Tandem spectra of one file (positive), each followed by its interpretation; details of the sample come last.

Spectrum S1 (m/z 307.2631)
81.0698 59 C6H9+
93.0688 11 C7H9+
95.0855 100 C7H11+
109.1019 56 C8H13+
111.1152 14
121.1027 21
123.1128 19
136.1197 10
142.9796 11
150.1364 10
165.1656 11
166.8754 10
168.0854 11
171.1158 10
181.1243 13
209.1510 12
218.8625 9
223.1669 13
265.2296 14
284.0247 9
305.1592 10
307.2632 50 precursor
Interpretation: Composition C20H35O2+; not identified further. Estimated probability 1.00. It comes off at 426 s.

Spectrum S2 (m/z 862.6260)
87.0361 3
107.0839 3
237.2445 2
252.2701 11
256.2632 2 C16H34NO+
264.2687 100 C18H34N+
265.2730 18
282.2793 25 C18H36NO+
283.2824 4
439.2360 2
502.4942 5
503.5002 3
504.5060 3
520.3773 2
520.5122 56
521.5123 28
522.5287 5
538.5007 3
539.5363 3
844.6175 22
845.6292 14
846.6130 5
Interpretation: Hex2Cer 18:1;O2/16:0, C46H87NO13, [M+H]+ (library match). (dihexosylceramide). It comes off at 504 s.

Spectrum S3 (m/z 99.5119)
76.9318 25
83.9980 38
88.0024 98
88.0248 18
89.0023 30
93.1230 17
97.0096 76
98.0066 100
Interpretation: No annotation. It comes off at 423 s.

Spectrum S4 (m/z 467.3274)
95.0853 6 C7H11+
105.0688 7 C8H9+
118.0642 17 C8H8N+
130.0620 10
132.0792 10
133.0831 8
144.0824 8
146.0597 45 C9H8NO+
149.0946 6
159.0913 45 C10H11N2+
160.0722 7
170.0615 12
188.0708 100 C11H10NO2+
189.0757 14
205.0963 48 C11H13N2O2+
206.1052 7
383.3307 7 C27H43O+ (C2N2O2 lost)
421.3240 12
429.3357 13
453.3384 20
465.3022 6
465.3401 7
Interpretation: Likely formula C29H42N2O3 ([M+H]+, ion C29H43N2O3+). Likely class: Carboxylic acids and derivatives. Estimated probability 0.93. It comes off at 398 s.

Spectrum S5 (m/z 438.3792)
85.1011 13 C6H13+
86.1031 5
89.0593 69
90.0627 3
99.1167 10 C7H15+
113.1305 7
133.0857 73
134.0888 7
151.0979 11
161.0466 3
177.1115 21
183.2098 5 C13H27+
195.1254 11
203.1827 3
217.1571 3
221.1405 3
227.2390 3
239.1489 100 C10H23O6+
240.1538 13
377.3304 3
421.3535 33
422.3641 6
Interpretation: Likely formula C23H48O6 ([M+NH4]+, ion C23H52NO6+). Likely class: Organooxygen compounds. Estimated probability 0.97. It comes off at 382 s.
Chance of each structure for C23H48O6 [M+NH4]+: 2-[2-[2-[2-(2-tridecoxyethoxy)ethoxy]ethoxy]ethoxy]ethanol, CCCCCCCCCCCCCOCCOCCOCCOCCOCCO, p=30%; not listed, p=70%

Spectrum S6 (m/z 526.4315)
85.1009 20 C6H13+
89.0598 79
99.1170 14 C7H15+
113.1321 10 C8H17+
127.1475 13 C9H19+
131.0695 7 C6H11O3+
133.0861 100
134.0884 6
177.1126 39
183.2098 12 C13H27+
195.1264 5
221.1378 9
239.1500 7
271.2603 7
283.1765 10
284.1767 5
315.2926 12
327.2022 55
328.2039 10
509.4070 37
510.4084 15
526.4288 11 precursor
Interpretation: Likely formula C27H56O8 ([M+NH4]+, ion C27H60NO8+). Likely class: Organooxygen compounds. Estimated probability 0.93. It comes off at 373 s.
Chance of each structure for C27H56O8 [M+NH4]+: CCCCCCCCCCCCCOCCOCCOCCOCCOCCOCCOCCO, p=19%; CCCCCCCCCCCC(C)OCCOCCOCCOCCOCCOCCOCCO (in silico), p=10%; not listed, p=71%

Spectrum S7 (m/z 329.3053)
81.0695 28 C6H9+
83.0848 30 C6H11+
93.0694 14 C7H9+
95.0848 27 C7H11+
97.0639 17 C6H9O+
97.1008 33 C7H13+
107.0847 16 C8H11+
109.1007 22 C8H13+
111.0800 11 C7H11O+
111.1163 23 C8H15+
121.1008 36 C9H13+
135.1166 37 C10H15+
137.1325 11 C10H17+
149.1322 31 C11H17+
163.1478 20 C12H19+
177.1655 12
247.2424 100 C18H31+ (C2H10O3 lost)
248.2469 15
265.2532 75
266.2571 13
311.2953 42
312.2995 13
Interpretation: Likely formula C20H40O3 ([M+H]+, ion C20H41O3+). Likely class: Fatty Acyls. Estimated probability 0.97. It comes off at 436 s.
Chance of each structure for C20H40O3 [M+H]+: ethyl 12-hydroxyoctadecanoate, CCCCCCC(O)CCCCCCCCCCC(=O)OCC, p=9%; ethyl 10-hydroxyoctadecanoate, CCCCCCCCC(O)CCCCCCCCC(=O)OCC, p=7%; ethyl 9-hydroxyoctadecanoate, CCCCCCCCCC(O)CCCCCCCC(=O)OCC, p=6%; not listed, p=78%

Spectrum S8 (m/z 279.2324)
79.0517 20
81.0690 100 C6H9+
83.0860 15 C6H11+
95.0848 34 C7H11+
97.1030 10
107.0865 11
108.0827 10
109.1008 46 C8H13+
123.1198 12
125.1157 10
135.1183 11
137.1324 47 C10H17+
153.0191 10
159.0542 10
160.9887 10
163.1115 22 C11H15O+
188.1424 15
220.0932 11
231.1848 10
233.2296 15
235.1019 11
261.2238 14
Interpretation: Composition C18H31O2+; not identified further. Estimated probability 0.99. It comes off at 391 s.

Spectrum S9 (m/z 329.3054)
79.0540 14 C6H7+
81.0695 26 C6H9+
83.0850 35 C6H11+
85.1006 13 C6H13+
93.0699 16 C7H9+
95.0856 30 C7H11+
97.0646 20 C6H9O+
97.1004 33 C7H13+
107.0858 22 C8H11+
109.1007 20 C8H13+
111.0799 17 C7H11O+
111.1161 22 C8H15+
121.0998 35
125.0960 13 C8H13O+
135.1166 37 C10H15+
149.1321 20 C11H17+
163.1483 20 C12H19+
247.2421 100 C18H31+ (C2H10O3 lost)
248.2447 17
265.2534 76
266.2579 20
311.2950 50
Interpretation: Likely formula C20H40O3 ([M+H]+, ion C20H41O3+). Likely class: Fatty Acyls. Estimated probability 0.97. It comes off at 435 s.
Chance of each structure for C20H40O3 [M+H]+: ethyl 12-hydroxyoctadecanoate, CCCCCCC(O)CCCCCCCCCCC(=O)OCC, p=9%; ethyl 10-hydroxyoctadecanoate, CCCCCCCCC(O)CCCCCCCCC(=O)OCC, p=7%; ethyl 9-hydroxyoctadecanoate, CCCCCCCCCC(O)CCCCCCCC(=O)OCC, p=6%; not listed, p=78%

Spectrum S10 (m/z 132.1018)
86.0717 6
86.0956 100 C5H12N+ (CH2O2 lost)
87.1001 19
89.9039 5
97.9957 9
100.0129 12
110.9137 8
111.0179 10
115.9620 44
121.9627 8
132.1011 31 precursor
Interpretation: Likely formula C6H13NO2 ([M+H]+, ion C6H14NO2+). Estimated probability 0.95. It comes off at 456 s.
Chance of each structure for C6H13NO2 [M+H]+: Leucine, CC(C)CC(N)C(=O)O, p=47%; Isoleucine, CCC(C)C(N)C(=O)O, p=10%; not listed, p=43%

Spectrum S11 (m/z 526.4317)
85.1017 21 C6H13+
89.0593 100
99.1165 8 C7H15+
113.1322 9 C8H17+
117.0912 9 C6H13O2+
127.1477 10 C9H19+
133.0853 98
134.0905 6
177.1127 48
183.2098 14 C13H27+
195.1198 4
221.1367 10
227.2359 7 C15H31O+
265.1626 5
271.2651 7
283.1772 9
327.2023 59
328.2039 11
465.3825 4
509.4067 42
510.4082 11
526.4277 11 precursor
Interpretation: Likely formula C27H56O8 ([M+NH4]+, ion C27H60NO8+). Likely class: Organooxygen compounds. Estimated probability 0.94. It comes off at 375 s.
Chance of each structure for C27H56O8 [M+NH4]+: CCCCCCCCCCCCCOCCOCCOCCOCCOCCOCCOCCO, p=19%; CCCCCCCCCCCC(C)OCCOCCOCCOCCOCCOCCOCCO (in silico), p=10%; not listed, p=71%

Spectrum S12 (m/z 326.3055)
79.0541 2 C6H7+
81.0690 6 C6H9+
83.0849 10 C6H11+
93.0675 3
95.0856 7 C7H11+
97.1007 8 C7H13+
109.1000 4 C8H13+
111.1158 4 C8H15+
121.1005 7 C9H13+
123.1162 2 C9H15+
125.0959 2 C8H13O+
135.1171 6 C10H15+
137.1319 2 C10H17+
149.1301 2
163.1464 2
165.1616 2
247.2454 3
265.2546 9
308.2953 11
309.2789 26 C20H37O2+ (NH3 lost)
310.2836 3
326.3056 100 precursor
Interpretation: Composition C20H40NO2+; not identified further. Likely class: Organonitrogen compounds. Estimated probability 1.00. It comes off at 386 s.

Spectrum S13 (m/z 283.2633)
79.0557 25
81.0700 43 C6H9+
83.0856 100 C6H11+
85.1005 52 C6H13+
95.0844 71 C7H11+
97.0664 48
97.1006 67 C7H13+
109.1007 35 C8H13+
111.0801 30 C7H11O+
111.1156 36
121.1014 87 C9H13+
123.1153 34
125.0958 46 C8H13O+
135.1168 82 C10H15+
139.1122 60 C9H15O+
149.1342 48
153.1257 38
163.1483 48
167.1431 42 C11H19O+
177.1637 28
247.2394 61
265.2493 49
Interpretation: Composition C18H35O2+; not identified further. Estimated probability 1.00. It comes off at 441 s.

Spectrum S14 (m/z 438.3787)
85.1008 12 C6H13+
89.0592 59
90.0627 6
99.1185 7
113.1321 5 C8H17+
127.1480 7 C9H19+
133.0862 60
147.1156 4
151.0948 9
152.1001 3
165.0947 2
177.1124 17
178.1141 3
183.2064 6
195.1237 8
217.1599 3
221.1379 3
239.1495 100 C10H23O6+
240.1522 7
377.3231 3
421.3545 23
422.3537 5
Interpretation: Likely formula C23H48O6 ([M+NH4]+, ion C23H52NO6+). Likely class: Organooxygen compounds. Estimated probability 0.98. It comes off at 381 s.
Chance of each structure for C23H48O6 [M+NH4]+: 2-[2-[2-[2-(2-tridecoxyethoxy)ethoxy]ethoxy]ethoxy]ethanol, CCCCCCCCCCCCCOCCOCCOCCOCCOCCO, p=30%; not listed, p=70%

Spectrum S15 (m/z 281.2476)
81.0704 71 C6H9+
83.0855 81 C6H11+
85.1016 22 C6H13+
93.0681 25
95.0852 53 C7H11+
97.1007 100 C7H13+
107.0855 49 C8H11+
109.0996 39
111.1166 45 C8H15+
121.1019 36 C9H13+
123.1147 37
125.1314 23 C9H17+
133.1013 36 C10H13+
135.1162 34 C10H15+
147.1171 50 C11H15+
149.1280 29
151.1092 20
165.1279 24 C11H17O+
175.1446 20
179.1399 29
245.2274 75
263.2387 45
Interpretation: Composition C18H33O2+; not identified further. Estimated probability 1.00. It comes off at 413 s.

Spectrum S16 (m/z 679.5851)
89.0591 2
97.0990 4
183.1230 2
187.1506 2
203.1796 3
214.1670 2
266.2996 3
298.2079 3
311.2918 3
337.1012 13
339.1089 3
351.2884 100 C22H39O3+
351.7052 3
352.2934 23
355.3183 4
365.1351 23
365.3351 4
366.1362 5
399.2507 3
492.6855 2
633.8622 3
677.3922 3
Interpretation: Composition C40H80NaO6+; not identified further. Estimated probability 0.98. It comes off at 438 s.

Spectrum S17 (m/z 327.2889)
81.0678 63
83.0845 35 C6H11+
93.0687 19 C7H9+
95.0863 77 C7H11+
97.1027 25
107.0853 20 C8H11+
109.1011 45 C8H13+
111.0780 25
119.0862 30 C9H11+
121.0988 21
123.1173 45 C9H15+
125.0955 22 C8H13O+
133.1031 28
147.1152 21
149.1313 40 C11H17+
163.1475 29 C12H19+
175.1543 30
189.1678 21
245.2240 36
263.2366 100 C18H31O+ (C2H8O2 lost)
264.2425 27
325.2005 47
Interpretation: Composition C20H39O3+; not identified further. Estimated probability 0.95. It comes off at 409 s.

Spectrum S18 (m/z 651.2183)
87.0468 5
99.0776 5
101.0970 7
108.0859 15
115.0757 13 C6H11O2+
117.0916 22 C6H13O2+
137.1060 11
157.1271 10
159.1351 6
175.1304 12
195.1525 7
231.1575 5
233.1752 8 C12H25O4+
251.1850 6
323.2428 5
337.1048 100 C18H18NaO5+
338.1115 10 C18H19NaO5+•
339.1070 5
440.7661 5
648.5267 5
649.4453 6
649.4636 6
Interpretation: Composition C36H36NaO10+; not identified further. Estimated probability 0.96. It comes off at 459 s.

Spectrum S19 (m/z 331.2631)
81.0714 12
85.0475 10
91.0521 9
97.1017 11 C7H13+
105.0700 17 C8H9+
117.0715 10
121.0969 11
123.1141 10
131.0863 21 C10H11+
148.8568 12
149.0593 100 C9H9O2+
151.0349 9
161.1259 12
171.1399 12
181.0857 11
189.0761 11
189.1630 16 C14H21+
195.0169 9
214.1861 10
265.2517 28 C18H33O+ (C4H2O lost)
313.2443 10
331.2624 22 precursor
Interpretation: Composition C22H35O2+; not identified further. Estimated probability 0.98. It comes off at 417 s.

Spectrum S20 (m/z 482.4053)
85.1006 26 C6H13+
87.0431 5 C4H7O2+
89.0595 94
90.0629 5
99.1161 20 C7H15+
113.1313 13 C8H17+
127.1465 12
133.0855 100
134.0883 6
177.1123 56
183.2113 10 C13H27+
195.1224 9 C8H19O5+
221.1380 7
239.1490 10 C10H23O6+
271.2675 6
274.1814 7
283.1749 80 C12H27O7+
284.1783 10
421.3503 7
465.3791 59 C25H53O7+ (NH3 lost)
466.3829 13
467.3930 4
Interpretation: Likely formula C25H52O7 ([M+NH4]+, ion C25H56NO7+). Likely class: Organooxygen compounds. Estimated probability 0.98. It comes off at 373 s.
Chance of each structure for C25H52O7 [M+NH4]+: CCCCCCCCCCCCCOCCOCCOCCOCCOCCOCCO, p=30%; CC(C)CCCCCCCCCCOCCOCCOCCOCCOCCOCCO, p=9%; not listed, p=61%

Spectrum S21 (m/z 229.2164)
79.0528 8
81.0689 10 C6H9+
83.0484 16 C5H7O+
83.0837 23
85.1013 42 C6H13+
89.0594 56
93.0712 5
95.0850 22 C7H11+
97.0601 11
97.1004 17 C7H13+
103.0751 50 C5H11O2+
109.1023 8
111.0800 6 C7H11O+
117.0900 18 C6H13O2+
149.0579 6
149.1310 7
159.1372 11 C9H19O2+ (C5H10 lost)
177.1618 6
187.1664 6
191.1688 5
207.0551 6
229.2154 100 precursor
Interpretation: Likely formula C14H28O2 ([M+H]+, ion C14H29O2+). Likely class: Fatty Acyls. Estimated probability 0.96. It comes off at 388 s.
Chance of each structure for C14H28O2 [M+H]+: Ethyl dodecanoate, CCCCCCCCCCCC(=O)OCC, p=8%; Myristic acid, CCCCCCCCCCCCCC(=O)O, p=7%; not listed, p=85%

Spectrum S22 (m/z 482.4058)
85.1008 25 C6H13+
87.0434 6 C4H7O2+
89.0594 83
99.1162 12 C7H15+
103.0382 3
113.1331 14 C8H17+
127.1487 4 C9H19+
133.0856 100
141.1668 3
177.1122 40
181.1955 3
183.2126 11
195.1223 7 C8H19O5+
221.1373 5
239.1475 3
271.2629 8
283.1762 73
284.1779 6
315.2878 6
465.3758 40
466.3866 10
482.4058 5 precursor
Interpretation: Likely formula C25H52O7 ([M+NH4]+, ion C25H56NO7+). Estimated probability 0.99. It comes off at 376 s.
Chance of each structure for C25H52O7 [M+NH4]+: CCCCCCCCCCCCCOCCOCCOCCOCCOCCOCCO, p=30%; CC(C)CCCCCCCCCCOCCOCCOCCOCCOCCOCCO, p=9%; not listed, p=61%

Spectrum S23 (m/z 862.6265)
236.2355 3
252.2693 12
264.2114 2
264.2684 100 C18H34N+
265.2707 17
266.2746 2
282.2797 15
283.2811 4
490.5004 2
502.4958 6
520.5099 54
521.5123 21
522.5201 4
682.5612 3 C40H76NO7+
844.6116 16 C46H86NO12+ (H2O lost)
845.6130 11
846.6266 4
Interpretation: C46H87NO13, seen as [M+H]+: Hex2Cer 18:1;O2/16:0. Double-bond positions are not determined. It comes off at 505 s.

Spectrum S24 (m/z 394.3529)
85.0275 3
87.0450 4
89.0588 68
90.0630 8
107.0692 11 C4H11O3+
113.1329 6 C8H17+
123.1174 3
125.0317 3
127.1495 8
133.0857 39
135.1134 3
143.0010 4
151.0975 16
177.1152 11
195.1229 100 C8H19O5+
196.1276 13
197.1326 3
227.1774 4
340.4174 3
377.3258 40 C21H45O5+ (NH3 lost)
378.2679 5
378.3228 5
Interpretation: Likely formula C21H44O5 ([M+NH4]+, ion C21H48NO5+). Likely class: Organooxygen compounds. Estimated probability 0.92. It comes off at 384 s.
Chance of each structure for C21H44O5 [M+NH4]+: 2-[2-[2-(2-tridecoxyethoxy)ethoxy]ethoxy]ethanol, CCCCCCCCCCCCCOCCOCCOCCOCCO, p=30%; 2-[2-[2-[2-(11-methyldodecoxy)ethoxy]ethoxy]ethoxy]ethanol, CC(C)CCCCCCCCCCOCCOCCOCCOCCO, p=5%; not listed, p=65%

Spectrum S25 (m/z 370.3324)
76.0385 5 C2H6NO2+
81.9153 5
83.0861 7 C6H11+
85.0984 13
86.0956 58 C5H12N+
95.0168 5
125.0964 5 C8H13O+
132.1018 100 C6H14NO2+
133.1041 5
147.1164 6 C11H15+
149.1319 7 C11H17+
152.1123 5
165.1329 6
205.2026 5
206.9930 5
259.0743 5
282.0204 5
308.1620 5
331.3080 7
349.0775 6
351.2597 5
351.3349 6
Interpretation: Composition C22H44NO3+; not identified further. Estimated probability 0.98. It comes off at 430 s.

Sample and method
Species: Homo sapiens
Acquired on: maXis
Study design: Longitudinal fecal metabolomics of human infant stool samples collected at about months of age. The design is observational, with sample groups such as delivery mode (C-section or vaginal) and recent antibiotic use.
Material: stool
Clinical group: vaginal birth
Treatment: antibiotic use within <1 week
Extract: 90% EtOH
Project: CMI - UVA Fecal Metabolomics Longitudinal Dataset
Tags: CMI, GNPS, Fecal, Metabolomics
